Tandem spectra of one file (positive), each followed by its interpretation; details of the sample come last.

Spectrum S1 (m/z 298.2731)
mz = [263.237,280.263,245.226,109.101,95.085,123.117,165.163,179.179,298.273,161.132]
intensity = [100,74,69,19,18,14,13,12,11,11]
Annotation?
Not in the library, but it fragments like FA 18:2 offset by +17.0265 = +H3N. That gives C18H36NO2+. Treat the relationship as a lead only. Retention time: 999 s.
Peak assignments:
95.085 C7H11+
109.101 C8H13+ (loss of C10H23NO2)
123.117 C9H15+ (loss of C9H21NO2)
161.132 C12H17+ (loss of C6H19NO2)
165.163 C12H21+ (loss of C6H15NO2)
179.179 C13H23+ (loss of C5H13NO2)
245.226 C18H29+ (loss of 2 H2O + NH3)
263.237 C18H31O+ (loss of H2O + NH3)
280.263 C18H34NO+ (loss of H2O)
298.273 precursor

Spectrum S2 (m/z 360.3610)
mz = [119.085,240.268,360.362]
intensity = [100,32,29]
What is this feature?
Ion formula C25H46N+; adduct and structure open. (p = 1.00). Retention time: 1061 s.
Peak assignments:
119.085 C9H11+
240.268 C16H34N+ (loss of C9H12)
360.362 precursor

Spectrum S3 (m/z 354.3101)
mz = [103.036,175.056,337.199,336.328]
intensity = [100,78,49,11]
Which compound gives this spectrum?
No confident match or formula. Retention time: 597 s.

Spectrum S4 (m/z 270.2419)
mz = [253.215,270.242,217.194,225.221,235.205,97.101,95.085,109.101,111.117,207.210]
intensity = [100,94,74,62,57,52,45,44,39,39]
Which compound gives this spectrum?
Ion formula C16H32NO2+; adduct and structure open. (p = 0.99). Retention time: 580 s.
Peak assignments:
95.085 C7H11+ (loss of C9H21NO2)
97.101 C7H13+ (loss of C9H19NO2)
109.101 C8H13+ (loss of C8H19NO2)
111.117 C8H15+ (loss of C8H17NO2)
207.210 C15H27+ (loss of CH5NO2)
217.194 C16H25+ (loss of 2 H2O + NH3)
225.221 C15H29O+ (loss of CH3NO)
235.205 C16H27O+ (loss of H2O + NH3)
253.215 C16H29O2+ (loss of NH3)
270.242 precursor

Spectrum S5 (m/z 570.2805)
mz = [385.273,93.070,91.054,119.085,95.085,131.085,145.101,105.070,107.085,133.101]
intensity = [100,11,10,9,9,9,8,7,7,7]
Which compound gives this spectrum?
LPS 22:6, C28H44NO9P, [M+H]+ (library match). Class: lysophosphatidylserine. Retention time: 612 s.
Peak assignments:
91.054 C7H7+
93.070 C7H9+
95.085 C7H11+
105.070 C8H9+
107.085 C8H11+
119.085 C9H11+
131.085 C10H11+
133.101 C10H13+
145.101 C11H13+
385.273 C25H37O3+ (loss of C3H8NO6P)

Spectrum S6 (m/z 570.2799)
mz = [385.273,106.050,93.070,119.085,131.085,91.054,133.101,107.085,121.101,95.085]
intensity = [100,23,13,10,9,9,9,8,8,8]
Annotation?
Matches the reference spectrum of LPS 22:6: C28H44NO9P, ion [M+H]+. Compound class: lysophosphatidylserine. Retention time: 674 s.
Peak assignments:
91.054 C7H7+
93.070 C7H9+
95.085 C7H11+
106.050 C3H8NO3+
107.085 C8H11+
119.085 C9H11+
121.101 C9H13+
131.085 C10H11+
133.101 C10H13+
385.273 C25H37O3+ (loss of C3H8NO6P)

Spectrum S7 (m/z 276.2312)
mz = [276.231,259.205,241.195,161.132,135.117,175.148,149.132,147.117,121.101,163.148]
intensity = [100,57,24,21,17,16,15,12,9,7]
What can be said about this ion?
Ion formula C18H30NO+; adduct and structure open. (p = 0.98). Retention time: 557 s.
Peak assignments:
121.101 C9H13+ (loss of C9H17NO)
135.117 C10H15+ (loss of C8H15NO)
147.117 C11H15+ (loss of C7H15NO)
149.132 C11H17+ (loss of C7H13NO)
161.132 C12H17+ (loss of C6H13NO)
163.148 C12H19+ (loss of C6H11NO)
175.148 C13H19+ (loss of C5H11NO)
241.195 C18H25+ (loss of H2O + NH3)
259.205 C18H27O+ (loss of NH3)
276.231 precursor

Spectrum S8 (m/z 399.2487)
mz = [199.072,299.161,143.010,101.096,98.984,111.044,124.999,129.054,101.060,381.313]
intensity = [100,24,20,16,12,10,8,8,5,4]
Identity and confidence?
Tentative: Tri(butoxyethyl)phosphate (C18H39O7P, [M+H]+), CCCCOCCOP(=O)(OCCOCCCC)OCCOCCCC, or a close isomer. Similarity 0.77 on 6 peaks. Retention time: 633 s.
Peak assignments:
98.984 H4O4P+
101.096 C6H13O+
124.999 C2H6O4P+
143.010 C2H8O5P+
199.072 C6H16O5P+
299.161 C12H28O6P+ (loss of C6H12O)

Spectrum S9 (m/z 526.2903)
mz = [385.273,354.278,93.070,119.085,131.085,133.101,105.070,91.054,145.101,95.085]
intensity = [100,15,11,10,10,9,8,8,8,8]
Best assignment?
Fragments are those of a lysophosphatidylethanolamine. Mass fits LPE 22:6, C27H44NO7P, as [M+H]+. Retention time: 936 s.
Peak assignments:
91.054 C7H7+
93.070 C7H9+
95.085 C7H11+
105.070 C8H9+
119.085 C9H11+
131.085 C10H11+
133.101 C10H13+
145.101 C11H13+
354.278 C24H36NO+ (loss of C3H9O6P)
385.273 C25H37O3+ (loss of C2H8NO4P)

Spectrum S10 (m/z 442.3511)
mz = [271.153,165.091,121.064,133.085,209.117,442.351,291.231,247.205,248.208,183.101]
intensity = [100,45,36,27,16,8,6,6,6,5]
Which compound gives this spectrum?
Ion formula C25H48NO5+; adduct and structure open. (p = 0.99). Retention time: 1009 s.
Peak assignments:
121.064 C8H9O+
165.091 C10H13O2+
183.101 C10H15O3+
209.117 C12H17O3+
271.153 C14H23O5+ (loss of C11H25N)
442.351 precursor

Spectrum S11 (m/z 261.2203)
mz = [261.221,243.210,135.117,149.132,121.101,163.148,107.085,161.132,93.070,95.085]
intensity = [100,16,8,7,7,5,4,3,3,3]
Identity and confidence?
Ion formula C18H29O+; adduct and structure open. (p = 1.00). Retention time: 535 s.
Peak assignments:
93.070 C7H9+ (loss of C11H20O)
95.085 C7H11+ (loss of C11H18O)
107.085 C8H11+ (loss of C10H18O)
121.101 C9H13+ (loss of C9H16O)
135.117 C10H15+ (loss of C8H14O)
149.132 C11H17+ (loss of C7H12O)
161.132 C12H17+ (loss of C6H12O)
163.148 C12H19+ (loss of C6H10O)
243.210 C18H27+ (loss of H2O)
261.221 precursor

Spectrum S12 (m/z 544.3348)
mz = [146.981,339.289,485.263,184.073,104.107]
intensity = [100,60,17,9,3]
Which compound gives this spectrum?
C26H52NNaO7P+; most likely C26H52NO7P as [M+Na]+. No structure assigned. Likely class: Glycerophospholipids. (p = 0.99). Retention time: 1075 s.
Peak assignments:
146.981 C2H5NaO4P+
339.289 C21H39O3+
485.263 C23H43NaO7P+ (loss of C3H9N)

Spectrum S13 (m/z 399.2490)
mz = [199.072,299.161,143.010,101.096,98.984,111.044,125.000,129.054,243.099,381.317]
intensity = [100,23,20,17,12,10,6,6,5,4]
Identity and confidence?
Level 3: C18H39O7P | [M+H]+ | Tri(butoxyethyl)phosphate or isomer | C(CCC)OCCOP(=O)(OCCOCCCC)OCCOCCCC. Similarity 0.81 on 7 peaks. Retention time: 757 s.
Peak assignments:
98.984 H4O4P+
101.096 C6H13O+
125.000 C2H6O4P+
143.010 C2H8O5P+
199.072 C6H16O5P+
243.099 C8H20O6P+ (loss of C10H20O)
299.161 C12H28O6P+ (loss of C6H12O)

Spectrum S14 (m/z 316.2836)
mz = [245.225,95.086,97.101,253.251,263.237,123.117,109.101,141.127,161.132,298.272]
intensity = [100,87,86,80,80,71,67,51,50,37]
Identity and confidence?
Ion formula C18H38NO3+; adduct and structure open. (p = 1.00). Retention time: 604 s.
Peak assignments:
95.086 C7H11+
97.101 C7H13+
109.101 C8H13+
123.117 C9H15+ (loss of C9H23NO3)
141.127 C9H17O+ (loss of C9H21NO2)
161.132 C12H17+ (loss of C6H21NO3)
245.225 C18H29+ (loss of H9NO3)
253.251 C17H33O+ (loss of CH5NO2)
263.237 C18H31O+ (loss of 2 H2O + NH3)
298.272 C18H36NO2+ (loss of H2O)

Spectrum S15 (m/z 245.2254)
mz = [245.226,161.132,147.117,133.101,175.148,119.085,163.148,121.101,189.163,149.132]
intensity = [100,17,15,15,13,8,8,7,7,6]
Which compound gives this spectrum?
Ion formula C18H29+; adduct and structure open. (p = 1.00). Retention time: 685 s.
Peak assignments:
119.085 C9H11+ (loss of C9H18)
121.101 C9H13+ (loss of C9H16)
133.101 C10H13+ (loss of C8H16)
147.117 C11H15+ (loss of C7H14)
149.132 C11H17+ (loss of C7H12)
161.132 C12H17+ (loss of C6H12)
163.148 C12H19+ (loss of C6H10)
175.148 C13H19+ (loss of C5H10)
189.163 C14H21+ (loss of C4H8)
245.226 precursor

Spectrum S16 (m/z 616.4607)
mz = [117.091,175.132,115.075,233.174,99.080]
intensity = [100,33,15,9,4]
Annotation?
[M+NH4]+ of C30H62O11: PPG (10), CC(O)COC(C)COC(C)COC(C)COC(C)COC(C)COC(C)COC(C)COC(C)COC(C)CO, or an isomer much like it. Likely class: Organooxygen compounds. (p = 0.93). Retention time: 495 s.
Peak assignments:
115.075 C6H11O2+
117.091 C6H13O2+
175.132 C9H19O3+
233.174 C12H25O4+
Chance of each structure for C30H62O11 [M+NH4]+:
PPG (10), CC(O)COC(C)COC(C)COC(C)COC(C)COC(C)COC(C)COC(C)COC(C)COC(C)CO (0.47)
CC(O)COC(C)COC(C)COC(C)COC(C)COCC(C)OCC(C)OCC(C)OCC(C)OCC(C)O (0.10)
none of these (0.43)

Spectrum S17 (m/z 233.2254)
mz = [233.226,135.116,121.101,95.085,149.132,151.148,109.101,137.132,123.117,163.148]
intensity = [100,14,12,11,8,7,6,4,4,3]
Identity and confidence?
Ion formula C17H29+; adduct and structure open. (p = 1.00). Retention time: 623 s.
Peak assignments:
95.085 C7H11+ (loss of C10H18)
109.101 C8H13+ (loss of C9H16)
121.101 C9H13+ (loss of C8H16)
123.117 C9H15+ (loss of C8H14)
135.116 C10H15+ (loss of C7H14)
137.132 C10H17+ (loss of C7H12)
149.132 C11H17+ (loss of C6H12)
151.148 C11H19+ (loss of C6H10)
163.148 C12H19+ (loss of C5H10)
233.226 precursor

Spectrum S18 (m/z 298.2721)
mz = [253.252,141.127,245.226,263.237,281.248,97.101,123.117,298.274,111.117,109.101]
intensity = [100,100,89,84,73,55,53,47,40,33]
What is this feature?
Ion formula C18H36NO2+; adduct and structure open. (p = 0.98). Retention time: 872 s.
Peak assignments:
97.101 C7H13+
109.101 C8H13+ (loss of C10H23NO2)
111.117 C8H15+ (loss of C10H21NO2)
123.117 C9H15+ (loss of C9H21NO2)
141.127 C9H17O+ (loss of C9H19NO)
245.226 C18H29+ (loss of 2 H2O + NH3)
253.252 C17H33O+ (loss of CH3NO)
263.237 C18H31O+ (loss of H2O + NH3)
281.248 C18H33O2+ (loss of NH3)
298.274 precursor

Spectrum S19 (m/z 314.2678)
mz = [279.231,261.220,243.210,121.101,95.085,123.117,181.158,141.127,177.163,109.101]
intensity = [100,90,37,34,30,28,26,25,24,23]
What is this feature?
Ion formula C18H36NO3+; adduct and structure open. (p = 1.00). Retention time: 567 s.
Peak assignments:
95.085 C7H11+
109.101 C8H13+
121.101 C9H13+ (loss of C9H23NO3)
123.117 C9H15+ (loss of C9H21NO3)
141.127 C9H17O+ (loss of C9H19NO2)
181.158 C12H21O+ (loss of C6H15NO2)
243.210 C18H27+ (loss of H9NO3)
261.220 C18H29O+ (loss of 2 H2O + NH3)
279.231 C18H31O2+ (loss of H2O + NH3)

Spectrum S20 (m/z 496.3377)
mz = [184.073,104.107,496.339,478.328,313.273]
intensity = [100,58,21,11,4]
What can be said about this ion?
Lipid: LPC 16:0 (C24H50NO7P, [M+H]+). Retention time: 1072 s.
Peak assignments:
104.107 C5H14NO+
184.073 C5H15NO4P+
478.328 C24H49NO6P+ (loss of H2O)
496.339 precursor

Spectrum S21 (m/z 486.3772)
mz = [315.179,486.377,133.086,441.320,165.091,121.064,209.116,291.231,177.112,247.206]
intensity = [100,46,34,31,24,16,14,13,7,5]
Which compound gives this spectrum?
C27H52NO6+; most likely C27H48O6 as [M+NH4]+. No structure assigned. Likely class: Benzene and substituted derivatives. (p = 0.97). Retention time: 988 s.
Peak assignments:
121.064 C8H9O+
165.091 C10H13O2+
209.116 C12H17O3+
247.206 C17H27O+
315.179 C16H27O6+ (loss of C11H25N)
441.320 C25H45O6+ (loss of C2H7N)
486.377 precursor

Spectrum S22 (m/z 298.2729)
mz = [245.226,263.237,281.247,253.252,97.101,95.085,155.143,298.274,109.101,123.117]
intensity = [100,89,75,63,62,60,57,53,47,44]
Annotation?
Ion formula C18H36NO2+; adduct and structure open. (p = 0.98). Retention time: 573 s.
Peak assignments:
95.085 C7H11+
97.101 C7H13+
109.101 C8H13+ (loss of C10H23NO2)
123.117 C9H15+ (loss of C9H21NO2)
155.143 C10H19O+ (loss of C8H17NO)
245.226 C18H29+ (loss of 2 H2O + NH3)
253.252 C17H33O+ (loss of CH3NO)
263.237 C18H31O+ (loss of H2O + NH3)
281.247 C18H33O2+ (loss of NH3)
298.274 precursor
Chance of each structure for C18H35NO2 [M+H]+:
10-oxooctadecanamide, CCCCCCCCC(=O)CCCCCCCCC(N)=O (0.26)
8-(3-octyloxiran-2-yl)octanamide, CCCCCCCCC1OC1CCCCCCCC(N)=O (0.08)
none of these (0.66)

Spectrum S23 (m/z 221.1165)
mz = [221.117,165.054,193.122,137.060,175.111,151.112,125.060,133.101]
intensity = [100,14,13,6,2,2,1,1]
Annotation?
Ion formula C13H17O3+; adduct and structure open. (p = 1.00). Retention time: 629 s.
Peak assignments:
125.060 C7H9O2+ (loss of C6H8O)
133.101 C10H13+ (loss of C3H4O3)
137.060 C8H9O2+ (loss of C5H8O)
151.112 C10H15O+ (loss of C3H2O2)
165.054 C9H9O3+ (loss of C4H8)
175.111 C12H15O+ (loss of CH2O2)
193.122 C12H17O2+ (loss of CO)
221.117 precursor

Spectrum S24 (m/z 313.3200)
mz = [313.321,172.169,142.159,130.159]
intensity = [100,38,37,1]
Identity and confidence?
C19H41N2O+; most likely C19H40N2O as [M+H]+. No structure assigned. (p = 1.00). Retention time: 688 s.
Peak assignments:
142.159 C9H20N+ (loss of C10H21NO)
172.169 C10H22NO+ (loss of C9H19N)
313.321 precursor
Chance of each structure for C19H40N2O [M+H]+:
CCCCCCCCNCCC(=O)NCCCCCCCC (in silico) (0.10)
none of these (0.90)

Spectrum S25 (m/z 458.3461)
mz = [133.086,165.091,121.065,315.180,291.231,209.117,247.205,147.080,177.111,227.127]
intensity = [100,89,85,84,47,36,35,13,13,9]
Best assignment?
C25H48NO6+; most likely C25H44O6 as [M+NH4]+. No structure assigned. (p = 1.00). Retention time: 993 s.
Peak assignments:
121.065 C8H9O+
147.080 C10H11O+
165.091 C10H13O2+
209.117 C12H17O3+
227.127 C12H19O4+
247.205 C17H27O+
315.180 C16H27O6+ (loss of C9H21N)
Chance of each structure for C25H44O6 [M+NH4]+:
CCCCCCC(C)(C)c1ccc(OCCOCCOCCOCCOCCO)cc1 (0.43)
CCCCCCCCCc1ccc(OCCOCCOCCOCCOCCO)cc1 (0.11)
CCCCCC(C)(CC)c1ccc(OCCOCCOCCOCCOCCO)cc1 (0.04)
CCC(C)CCC(CC)c1ccc(OCCOCCOCCOCCOCCO)cc1 (0.04)
none of these (0.38)

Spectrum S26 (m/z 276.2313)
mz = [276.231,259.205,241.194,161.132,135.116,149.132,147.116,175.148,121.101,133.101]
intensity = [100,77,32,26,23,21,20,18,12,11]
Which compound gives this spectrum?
Ion formula C18H30NO+; adduct and structure open. (p = 0.98). Retention time: 496 s.
Peak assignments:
121.101 C9H13+ (loss of C9H17NO)
133.101 C10H13+ (loss of C8H17NO)
135.116 C10H15+ (loss of C8H15NO)
147.116 C11H15+ (loss of C7H15NO)
149.132 C11H17+ (loss of C7H13NO)
161.132 C12H17+ (loss of C6H13NO)
175.148 C13H19+ (loss of C5H11NO)
241.194 C18H25+ (loss of H2O + NH3)
259.205 C18H27O+ (loss of NH3)
276.231 precursor

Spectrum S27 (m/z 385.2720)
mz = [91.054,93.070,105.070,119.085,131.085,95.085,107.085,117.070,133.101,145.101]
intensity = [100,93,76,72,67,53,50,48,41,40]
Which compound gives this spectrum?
Ion formula C25H37O3+; adduct and structure open. (p = 1.00). Retention time: 884 s.
Peak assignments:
91.054 C7H7+
93.070 C7H9+
95.085 C7H11+
105.070 C8H9+
107.085 C8H11+
117.070 C9H9+
119.085 C9H11+
131.085 C10H11+
133.101 C10H13+
145.101 C11H13+

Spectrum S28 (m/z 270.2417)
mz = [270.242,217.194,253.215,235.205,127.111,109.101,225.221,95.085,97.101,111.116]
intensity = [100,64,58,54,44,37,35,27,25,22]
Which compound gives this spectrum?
Ion formula C16H32NO2+; adduct and structure open. (p = 0.99). Retention time: 647 s.
Peak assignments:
95.085 C7H11+ (loss of C9H21NO2)
97.101 C7H13+ (loss of C9H19NO2)
109.101 C8H13+ (loss of C8H19NO2)
111.116 C8H15+ (loss of C8H17NO2)
127.111 C8H15O+ (loss of C8H17NO)
217.194 C16H25+ (loss of 2 H2O + NH3)
225.221 C15H29O+ (loss of CH3NO)
235.205 C16H27O+ (loss of H2O + NH3)
253.215 C16H29O2+ (loss of NH3)
270.242 precursor

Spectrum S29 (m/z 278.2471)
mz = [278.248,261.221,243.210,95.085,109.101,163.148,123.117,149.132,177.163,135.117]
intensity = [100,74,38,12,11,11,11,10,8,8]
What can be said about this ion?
Ion formula C18H32NO+; adduct and structure open. (p = 0.99). Retention time: 521 s.
Peak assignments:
95.085 C7H11+ (loss of C11H21NO)
109.101 C8H13+ (loss of C10H19NO)
123.117 C9H15+ (loss of C9H17NO)
135.117 C10H15+ (loss of C8H17NO)
149.132 C11H17+ (loss of C7H15NO)
163.148 C12H19+ (loss of C6H13NO)
177.163 C13H21+ (loss of C5H11NO)
243.210 C18H27+ (loss of H2O + NH3)
261.221 C18H29O+ (loss of NH3)
278.248 precursor

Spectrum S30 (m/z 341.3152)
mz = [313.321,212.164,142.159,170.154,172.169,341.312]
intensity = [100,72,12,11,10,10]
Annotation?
C20H41N2O2+; most likely C20H40N2O2 as [M+H]+. No structure assigned. (p = 0.99). Retention time: 984 s.
Peak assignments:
142.159 C9H20N+ (loss of C11H21NO2)
170.154 C10H20NO+ (loss of C10H21NO)
172.169 C10H22NO+ (loss of C10H19NO)
212.164 C12H22NO2+ (loss of C8H19N)
313.321 C19H41N2O+ (loss of CO)
341.312 precursor

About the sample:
Source: Mus musculus
Acquired on: LTQ Orbitrap Velos
This injection: material: brain cortex; method: LC-MS/MS lipidomics, positive mode, C18 150 mm; treatment: West Nile virus E218A mutant; extract: MPLEx chloroform/methanol, lipid phase; time: 1 days; strain: C57BL/6J
Project: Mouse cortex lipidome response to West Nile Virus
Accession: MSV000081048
